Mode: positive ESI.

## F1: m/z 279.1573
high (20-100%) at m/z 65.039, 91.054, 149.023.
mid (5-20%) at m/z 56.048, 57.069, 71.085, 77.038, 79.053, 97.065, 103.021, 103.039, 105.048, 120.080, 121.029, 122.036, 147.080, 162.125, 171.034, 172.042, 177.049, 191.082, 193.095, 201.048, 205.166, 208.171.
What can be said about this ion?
Ion C16H23O4+, likely [M+H]+ of C16H22O4; structure open. tR 17.6 min.
Candidates for C16H22O4 [M+H]+, with the chance of each: Octyl hydrogen phthalate, CCCCCCCCOC(=O)c1ccccc1C(=O)O (25%); Diisobutyl phthalate, CC(C)COC(=O)c1ccccc1C(=O)OCC(C)C (6%); Dibutyl phthalate, CCCCOC(=O)c1ccccc1C(=O)OCCCC (6%); Butyl isobutyl phthalate, CCCCOC(=O)c1ccccc1C(=O)OCC(C)C (4%); 1-O-ethyl 2-O-hexyl benzene-1,2-dicarboxylate, CCCCCCOC(=O)c1ccccc1C(=O)OCC (in silico) (4%); something else (55%)
Peak assignments: 57.069: C4H9+; 65.039: C5H5+; 71.085: C5H11+; 77.038: C6H5+; 91.054: C7H7+; 97.065: C6H9O+; 103.039: C4H7O3+; 121.029: C7H5O2+; 147.080: C10H11O+; 149.023: C8H5O3+

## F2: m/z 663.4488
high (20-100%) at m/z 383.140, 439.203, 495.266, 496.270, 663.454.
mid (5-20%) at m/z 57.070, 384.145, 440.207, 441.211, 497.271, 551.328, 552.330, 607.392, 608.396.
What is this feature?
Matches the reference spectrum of Tris(2,4-di-tert-butylphenyl)phosphate. Formula C42H63O4P, ion [M+H]+, structure O(c1ccc(C(C)(C)C)cc1C(C)(C)C)P(=O)(Oc1ccc(C(C)(C)C)cc1C(C)(C)C)Oc1ccc(C(C)(C)C)cc1C(C)(C)C. tR 17.7 min.
Peak assignments: 383.140: C22H24O4P+; 439.203: C26H32O4P+; 495.266: C30H40O4P+; 551.328: C34H48O4P+; 607.392: C38H56O4P+ (loss of C4H8); 663.454: C42H64O4P+ (precursor)

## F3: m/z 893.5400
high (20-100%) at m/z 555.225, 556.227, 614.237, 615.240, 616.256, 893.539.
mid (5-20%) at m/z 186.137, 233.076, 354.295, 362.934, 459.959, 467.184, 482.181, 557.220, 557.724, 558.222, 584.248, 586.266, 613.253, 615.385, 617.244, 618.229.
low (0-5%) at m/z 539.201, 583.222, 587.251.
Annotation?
No confident match or formula. tR 17.7 min.

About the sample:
Organism: Nepenthes x ventrata
MS platform: Bruker Daltonics maXis series
Method: diluted 1:10 injection, positive mode
Treatment: untreated (no prey)
Material: leaf blade
Extract: non-polar (MTBE)
Time: 0 h
Title: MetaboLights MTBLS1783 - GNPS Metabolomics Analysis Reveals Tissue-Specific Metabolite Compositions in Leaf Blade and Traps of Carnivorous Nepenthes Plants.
